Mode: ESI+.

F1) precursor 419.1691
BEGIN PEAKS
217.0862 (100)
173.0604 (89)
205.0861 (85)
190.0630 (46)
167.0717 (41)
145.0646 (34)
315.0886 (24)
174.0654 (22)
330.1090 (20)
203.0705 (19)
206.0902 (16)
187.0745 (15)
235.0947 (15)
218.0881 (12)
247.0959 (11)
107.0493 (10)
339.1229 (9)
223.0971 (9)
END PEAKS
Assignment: Tentative: syringaresinol (C22H26O8, [M+H]+), COc1cc(C2OCC3C(c4cc(OC)c(O)c(OC)c4)OCC23)cc(OC)c1O, or a close isomer. Eluted at 4.4 min.
Peak assignments: 145.0646: C10H9O+ | 167.0717: C9H11O3+ | 173.0604: C11H9O2+ | 187.0745: C12H11O2+ | 203.0705: C12H11O3+ | 205.0861: C12H13O3+ | 217.0862: C13H13O3+ | 235.0947: C13H15O4+ (loss of C9H12O4) | 315.0886: C17H15O6+ (loss of C5H12O2)

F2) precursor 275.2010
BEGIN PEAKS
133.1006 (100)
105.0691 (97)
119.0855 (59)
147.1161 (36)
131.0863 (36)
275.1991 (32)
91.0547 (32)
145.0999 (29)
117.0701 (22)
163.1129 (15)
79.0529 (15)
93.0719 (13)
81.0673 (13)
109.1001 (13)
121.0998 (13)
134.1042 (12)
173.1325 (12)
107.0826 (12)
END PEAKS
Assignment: The ion is C18H27O2+. Eluted at 4.7 min.
Peak assignments: 79.0529: C6H7+ (loss of C12H20O2) | 91.0547: C7H7+ (loss of C11H20O2) | 105.0691: C8H9+ (loss of C10H18O2) | 109.1001: C8H13+ (loss of C10H14O2) | 117.0701: C9H9+ (loss of C9H18O2) | 119.0855: C9H11+ (loss of C9H16O2) | 121.0998: C9H13+ (loss of C9H14O2) | 131.0863: C10H11+ (loss of C8H16O2) | 133.1006: C10H13+ (loss of C8H14O2) | 145.0999: C11H13+ (loss of C7H14O2) | 147.1161: C11H15+ (loss of C7H12O2) | 163.1129: C11H15O+ (loss of C7H12O) | 173.1325: C13H17+ (loss of C5H10O2) | 275.1991: precursor

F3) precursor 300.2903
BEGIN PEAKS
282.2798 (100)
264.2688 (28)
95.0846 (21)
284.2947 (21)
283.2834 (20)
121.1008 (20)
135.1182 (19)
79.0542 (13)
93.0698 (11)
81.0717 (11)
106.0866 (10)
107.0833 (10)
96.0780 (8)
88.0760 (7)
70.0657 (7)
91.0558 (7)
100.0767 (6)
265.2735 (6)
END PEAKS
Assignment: The ion is C18H38NO2+. Eluted at 6.1 min.
Peak assignments: 70.0657: C4H8N+ | 79.0542: C6H7+ | 81.0717: C6H9+ | 88.0760: C4H10NO+ | 91.0558: C7H7+ | 93.0698: C7H9+ | 95.0846: C7H11+ | 100.0767: C5H10NO+ | 106.0866: C4H12NO2+ (loss of C14H26) | 121.1008: C9H13+ (loss of C9H25NO2) | 135.1182: C10H15+ (loss of C8H23NO2) | 264.2688: C18H34N+ (loss of 2 H2O) | 282.2798: C18H36NO+ (loss of H2O)

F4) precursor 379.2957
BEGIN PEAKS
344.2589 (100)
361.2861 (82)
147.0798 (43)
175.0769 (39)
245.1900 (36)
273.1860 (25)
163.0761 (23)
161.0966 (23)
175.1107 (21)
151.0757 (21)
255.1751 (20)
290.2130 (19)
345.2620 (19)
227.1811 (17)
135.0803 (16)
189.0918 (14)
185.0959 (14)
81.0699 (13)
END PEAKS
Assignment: Best ion formula, uncertain: C22H39N2O3+. Eluted at 5.1 min.
Peak assignments: 81.0699: C6H9+ | 135.0803: C9H11O+ | 147.0798: C10H11O+ | 151.0757: C9H11O2+ | 161.0966: C11H13O+ | 163.0761: C10H11O2+ | 175.0769: C11H11O2+ | 175.1107: C12H15O+ | 185.0959: C13H13O+ (loss of C9H26N2O2) | 189.0918: C12H13O2+ (loss of C10H26N2O) | 245.1900: C17H25O+ (loss of C5H14N2O2) | 290.2130: C18H28NO2+ (loss of C4H11NO) | 344.2589: C22H34NO2+ (loss of H2O + NH3) | 361.2861: C22H37N2O2+ (loss of H2O)

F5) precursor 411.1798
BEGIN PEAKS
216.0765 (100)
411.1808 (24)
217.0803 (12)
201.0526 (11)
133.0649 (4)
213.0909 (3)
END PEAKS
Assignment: Likely formula C22H28O6 ([M+Na]+, ion C22H28NaO6+). Eluted at 6.4 min.
Candidates for C22H28O6 [M+Na]+, with the chance of each: C=CCc1cc(OC)c(OC(C)C(O)c2ccc(OC)c(OC)c2)c(OC)c1 (0.30) | C=CCc1cc(OC)c(OC(C)C(OC)c2ccc(O)c(OC)c2)c(OC)c1 (0.19) | other (0.51)
Peak assignments: 133.0649: C9H9O+ | 411.1808: precursor

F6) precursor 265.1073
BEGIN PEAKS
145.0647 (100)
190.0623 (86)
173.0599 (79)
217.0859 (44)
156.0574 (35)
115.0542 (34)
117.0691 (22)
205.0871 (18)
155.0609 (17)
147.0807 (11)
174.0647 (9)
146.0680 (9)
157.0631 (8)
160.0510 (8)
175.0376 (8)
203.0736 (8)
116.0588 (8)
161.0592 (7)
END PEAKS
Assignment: The ion is C14H17O5+. Eluted at 4.4 min.
Candidates, with the chance of each: COC(=O)C=CC=Cc1cc(OC)c(O)c(OC)c1 as [M+H]+ (0.06) | COc1cc(C2OCC3C(O)OCC23)cc(OC)c1O as [M+H-H2O]+ (0.05) | other (0.89)
Peak assignments: 115.0542: C9H7+ (loss of C5H10O5) | 117.0691: C9H9+ (loss of C5H8O5) | 145.0647: C10H9O+ (loss of C4H8O4) | 147.0807: C10H11O+ (loss of C4H6O4) | 161.0592: C10H9O2+ (loss of C4H8O3) | 173.0599: C11H9O2+ (loss of C3H8O3) | 175.0376: C10H7O3+ (loss of C4H10O2) | 205.0871: C12H13O3+ (loss of C2H4O2) | 217.0859: C13H13O3+ (loss of CH4O2)

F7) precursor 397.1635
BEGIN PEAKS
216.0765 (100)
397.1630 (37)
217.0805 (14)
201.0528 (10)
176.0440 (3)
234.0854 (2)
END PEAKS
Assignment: [M+Na]+ of 4-[2-(2,6-dimethoxy-4-prop-2-enylphenoxy)-1-hydroxypropyl]-2-methoxyphenol (C21H26O6); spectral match. O(c1c(OC)cc(CC=C)cc1OC)C(C)C(O)c1ccc(O)c(OC)c1. Belongs to Lignans, neolignans and related compounds. Eluted at 5.9 min.

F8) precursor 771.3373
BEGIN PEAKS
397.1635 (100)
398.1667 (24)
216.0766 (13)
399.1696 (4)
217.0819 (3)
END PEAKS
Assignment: The ion is C42H52NaO12+. Eluted at 5.9 min.

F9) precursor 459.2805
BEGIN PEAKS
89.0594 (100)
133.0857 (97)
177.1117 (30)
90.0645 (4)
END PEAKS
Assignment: decaethylene glycol, OCCOCCOCCOCCOCCOCCOCCOCCOCCOCCO; C20H42O11, [M+H]+. No standard was run. Likely class: Organooxygen compounds. Eluted at 3.5 min.
Candidates for C20H42O11 [M+H]+, with the chance of each: decaethylene glycol, OCCOCCOCCOCCOCCOCCOCCOCCOCCOCCO (0.91) | other (0.09)
Peak assignments: 89.0594: C4H9O2+ (*CCOCCO) | 133.0857: C6H13O3+ (*CCOCCOCCO) | 177.1117: C8H17O4+ (*CCOCCOCCOCCO)

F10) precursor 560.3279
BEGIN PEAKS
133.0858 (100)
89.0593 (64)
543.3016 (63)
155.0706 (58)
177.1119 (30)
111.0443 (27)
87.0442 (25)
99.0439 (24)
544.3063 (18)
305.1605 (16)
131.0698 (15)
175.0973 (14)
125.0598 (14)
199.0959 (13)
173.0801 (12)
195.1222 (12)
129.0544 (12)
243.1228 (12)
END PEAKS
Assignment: Likely formula C24H46O13 ([M+NH4]+, ion C24H50NO13+). Eluted at 3.6 min.
Peak assignments: 87.0442: C4H7O2+ | 89.0593: C4H9O2+ | 99.0439: C5H7O2+ | 111.0443: C6H7O2+ | 125.0598: C7H9O2+ | 129.0544: C6H9O3+ | 131.0698: C6H11O3+ | 133.0858: C6H13O3+ | 155.0706: C8H11O3+ | 173.0801: C8H13O4+ | 175.0973: C8H15O4+ | 177.1119: C8H17O4+ | 195.1222: C8H19O5+ | 199.0959: C10H15O4+ | 243.1228: C12H19O5+ | 305.1605: C14H25O7+ | 543.3016: C24H47O13+ (loss of NH3)

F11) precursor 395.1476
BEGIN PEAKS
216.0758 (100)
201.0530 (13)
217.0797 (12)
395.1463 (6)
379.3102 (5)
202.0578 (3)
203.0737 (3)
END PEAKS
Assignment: Likely formula C21H24O6 ([M+Na]+, ion C21H24NaO6+). Eluted at 6.0 min.
Candidates for C21H24O6 [M+Na]+, with the chance of each: C=CCc1cc(OC)c(OC(C)C(O)c2ccc3c(c2)OCO3)c(OC)c1 (0.44) | other (0.56)

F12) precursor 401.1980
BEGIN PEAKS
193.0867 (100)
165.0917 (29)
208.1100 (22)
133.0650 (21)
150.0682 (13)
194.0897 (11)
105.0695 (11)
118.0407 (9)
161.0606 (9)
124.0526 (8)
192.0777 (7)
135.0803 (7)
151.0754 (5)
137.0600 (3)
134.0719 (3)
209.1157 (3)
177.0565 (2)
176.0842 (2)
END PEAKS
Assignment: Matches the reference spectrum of 2-(4-Allyl-2,6-dimethoxyphenoxy)-1-(3,4,5-trimethoxyphenyl)-1-propanol. Formula C23H30O7, ion [M+H-H2O]+, structure C=CCc1cc(OC)c(OC(C)C(O)c2cc(OC)c(OC)c(OC)c2)c(OC)c1. Eluted at 6.4 min.
Peak assignments: 105.0695: C8H9+ | 133.0650: C9H9O+ | 135.0803: C9H11O+ | 137.0600: C8H9O2+ | 151.0754: C9H11O2+ | 161.0606: C10H9O2+ | 165.0917: C10H13O2+ | 177.0565: C10H9O3+ | 193.0867: C11H13O3+ (*Oc1c(OC)cc(CC=C)cc1OC)

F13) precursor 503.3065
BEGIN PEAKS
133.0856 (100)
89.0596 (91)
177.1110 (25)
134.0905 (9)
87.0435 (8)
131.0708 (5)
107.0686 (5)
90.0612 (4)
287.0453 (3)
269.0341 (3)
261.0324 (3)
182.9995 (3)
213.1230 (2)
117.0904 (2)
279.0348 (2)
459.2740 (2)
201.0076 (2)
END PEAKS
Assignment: [M+H]+, C22H46O12, OCCOCCOCCOCCOCCOCCOCCOCCOCCOCCOCCO, undecaethylene glycol [level 2]. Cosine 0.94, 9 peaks. Eluted at 3.6 min.
Peak assignments: 87.0435: C4H7O2+ | 89.0596: C4H9O2+ (*CCOCCO) | 107.0686: C4H11O3+ (*OCCOCCO) | 117.0904: C6H13O2+ | 131.0708: C6H11O3+ | 133.0856: C6H13O3+ (*CCOCCOCCO) | 177.1110: C8H17O4+ (*CCOCCOCCOCCO)

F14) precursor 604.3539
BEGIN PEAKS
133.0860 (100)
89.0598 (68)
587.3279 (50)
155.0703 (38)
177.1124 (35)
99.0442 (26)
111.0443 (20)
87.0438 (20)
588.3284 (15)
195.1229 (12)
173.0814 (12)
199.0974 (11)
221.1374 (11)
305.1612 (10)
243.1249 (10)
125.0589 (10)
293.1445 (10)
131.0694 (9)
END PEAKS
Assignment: Likely formula C26H50O14 ([M+NH4]+, ion C26H54NO14+). Eluted at 3.7 min.
Peak assignments: 87.0438: C4H7O2+ | 89.0598: C4H9O2+ | 99.0442: C5H7O2+ | 111.0443: C6H7O2+ | 125.0589: C7H9O2+ | 131.0694: C6H11O3+ | 133.0860: C6H13O3+ | 155.0703: C8H11O3+ | 173.0814: C8H13O4+ | 177.1124: C8H17O4+ | 195.1229: C8H19O5+ | 199.0974: C10H15O4+ | 221.1374: C10H21O5+ | 305.1612: C14H25O7+ | 587.3279: C26H51O14+ (loss of NH3)

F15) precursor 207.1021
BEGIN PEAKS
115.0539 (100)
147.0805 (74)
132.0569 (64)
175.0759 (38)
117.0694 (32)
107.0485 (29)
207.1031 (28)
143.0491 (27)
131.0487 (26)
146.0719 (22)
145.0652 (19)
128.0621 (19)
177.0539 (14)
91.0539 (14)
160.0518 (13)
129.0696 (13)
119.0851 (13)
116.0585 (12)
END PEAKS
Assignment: The ion is C12H15O3+. Eluted at 5.4 min.
Peak assignments: 91.0539: C7H7+ (loss of C5H8O3) | 107.0485: C7H7O+ (loss of C5H8O2) | 115.0539: C9H7+ (loss of C3H8O3) | 117.0694: C9H9+ (loss of C3H6O3) | 119.0851: C9H11+ (loss of C3H4O3) | 129.0696: C10H9+ (loss of C2H6O3) | 131.0487: C9H7O+ (loss of C3H8O2) | 143.0491: C10H7O+ (loss of C2H8O2) | 145.0652: C10H9O+ (loss of C2H6O2) | 147.0805: C10H11O+ (loss of C2H4O2) | 175.0759: C11H11O2+ (loss of CH4O) | 177.0539: C10H9O3+ (loss of C2H6) | 207.1031: precursor

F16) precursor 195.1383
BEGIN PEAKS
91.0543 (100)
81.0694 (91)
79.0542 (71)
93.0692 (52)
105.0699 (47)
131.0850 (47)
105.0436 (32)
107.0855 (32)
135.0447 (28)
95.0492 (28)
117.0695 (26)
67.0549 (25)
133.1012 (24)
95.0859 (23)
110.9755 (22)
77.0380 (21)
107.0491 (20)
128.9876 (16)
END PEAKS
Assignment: The ion is C12H19O2+. Eluted at 5.0 min.
Peak assignments: 67.0549: C5H7+ (loss of C7H12O2) | 77.0380: C6H5+ (loss of C6H14O2) | 79.0542: C6H7+ (loss of C6H12O2) | 81.0694: C6H9+ (loss of C6H10O2) | 91.0543: C7H7+ (loss of C5H12O2) | 93.0692: C7H9+ (loss of C5H10O2) | 95.0492: C6H7O+ (loss of C6H12O) | 95.0859: C7H11+ (loss of C5H8O2) | 105.0699: C8H9+ (loss of C4H10O2) | 107.0491: C7H7O+ (loss of C5H12O) | 107.0855: C8H11+ (loss of C4H8O2) | 117.0695: C9H9+ (loss of C3H10O2) | 131.0850: C10H11+ (loss of C2H8O2) | 133.1012: C10H13+ (loss of C2H6O2)

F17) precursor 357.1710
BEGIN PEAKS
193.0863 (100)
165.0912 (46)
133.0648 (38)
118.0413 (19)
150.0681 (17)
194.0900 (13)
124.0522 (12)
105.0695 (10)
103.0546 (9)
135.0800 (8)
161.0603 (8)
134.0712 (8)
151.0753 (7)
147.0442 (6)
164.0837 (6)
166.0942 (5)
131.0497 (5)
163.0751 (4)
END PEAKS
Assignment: Neutral formula C21H26O6 ([M+H-H2O]+); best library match 4-[2-(2,6-dimethoxy-4-prop-2-enylphenoxy)-1-hydroxypropyl]-2-methoxyphenol, SMILES COc1cc(C(O)C(C)Oc2c(OC)cc(CC=C)cc2OC)ccc1O. Eluted at 5.9 min.
Peak assignments: 103.0546: C8H7+ | 105.0695: C8H9+ | 131.0497: C9H7O+ | 133.0648: C9H9O+ | 135.0800: C9H11O+ | 147.0442: C9H7O2+ | 151.0753: C9H11O2+ | 161.0603: C10H9O2+ (loss of C11H16O3) | 163.0751: C10H11O2+ (loss of C11H14O3) | 165.0912: C10H13O2+ (loss of C11H12O3) | 193.0863: C11H13O3+ (*Oc1c(OC)cc(CC=C)cc1OC)

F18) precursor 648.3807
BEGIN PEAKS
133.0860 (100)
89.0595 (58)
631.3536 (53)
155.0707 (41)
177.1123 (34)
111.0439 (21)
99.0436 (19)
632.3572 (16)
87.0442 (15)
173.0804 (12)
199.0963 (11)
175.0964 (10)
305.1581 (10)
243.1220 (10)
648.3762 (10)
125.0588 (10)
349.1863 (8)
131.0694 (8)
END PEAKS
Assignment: Likely formula C28H54O15 ([M+NH4]+, ion C28H58NO15+). Eluted at 3.7 min.
Candidates for C28H54O15 [M+NH4]+, with the chance of each: OCCOCCOCCOCCOCCOCCOC1COC2C(OCCOCCOCCOCCOCCO)COC12 (in silico) (0.08) | O=C(O)CCCCC(=O)OCCOCCOCCOCCOCCOCCOCCOCCOCCOCCOCCO (0.05) | other (0.87)
Peak assignments: 87.0442: C4H7O2+ | 89.0595: C4H9O2+ | 99.0436: C5H7O2+ | 111.0439: C6H7O2+ | 125.0588: C7H9O2+ | 131.0694: C6H11O3+ | 133.0860: C6H13O3+ | 155.0707: C8H11O3+ | 173.0804: C8H13O4+ | 175.0964: C8H15O4+ | 177.1123: C8H17O4+ | 199.0963: C10H15O4+ | 243.1220: C12H19O5+ | 305.1581: C14H25O7+ | 349.1863: C16H29O8+ | 631.3536: C28H55O15+ (loss of NH3) | 648.3762: precursor

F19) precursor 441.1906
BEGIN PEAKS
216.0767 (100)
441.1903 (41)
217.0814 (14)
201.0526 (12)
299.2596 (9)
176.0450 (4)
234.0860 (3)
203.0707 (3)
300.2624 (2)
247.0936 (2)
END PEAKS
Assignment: Neutral formula C23H30O7 ([M+Na]+); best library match 2-(4-Allyl-2,6-dimethoxyphenoxy)-1-(3,4,5-trimethoxyphenyl)-1-propanol, SMILES C=CCc1cc(OC)c(OC(C)C(O)c2cc(OC)c(OC)c(OC)c2)c(OC)c1. (Lignans, neolignans and related compounds). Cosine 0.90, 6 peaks. Eluted at 6.4 min.
Peak assignments: 203.0707: C12H11O3+ | 441.1903: precursor

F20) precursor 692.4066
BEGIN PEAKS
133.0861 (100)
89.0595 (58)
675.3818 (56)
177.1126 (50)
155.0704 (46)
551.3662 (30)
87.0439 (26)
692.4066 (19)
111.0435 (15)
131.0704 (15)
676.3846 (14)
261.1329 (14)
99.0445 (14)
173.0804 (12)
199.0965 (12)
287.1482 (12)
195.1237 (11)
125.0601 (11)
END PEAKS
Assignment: The ion is C30H62NO16+. Eluted at 3.8 min.
Peak assignments: 87.0439: C4H7O2+ | 89.0595: C4H9O2+ | 99.0445: C5H7O2+ | 111.0435: C6H7O2+ | 125.0601: C7H9O2+ | 131.0704: C6H11O3+ | 133.0861: C6H13O3+ | 155.0704: C8H11O3+ | 173.0804: C8H13O4+ | 177.1126: C8H17O4+ | 195.1237: C8H19O5+ | 199.0965: C10H15O4+ | 261.1329: C12H21O6+ | 287.1482: C14H23O6+ | 675.3818: C30H59O16+ (loss of NH3) | 692.4066: precursor

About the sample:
Source given for the study: food metagenome
Acquired on: maXis
Preparation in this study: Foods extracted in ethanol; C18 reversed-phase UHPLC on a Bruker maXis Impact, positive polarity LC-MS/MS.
Sample: material: food; dose: 10x dilution; extract: ethanol; method: C18 RP-UHPLC, positive mode, maXis Impact
Title: FOOD Project - Plate 1
MassIVE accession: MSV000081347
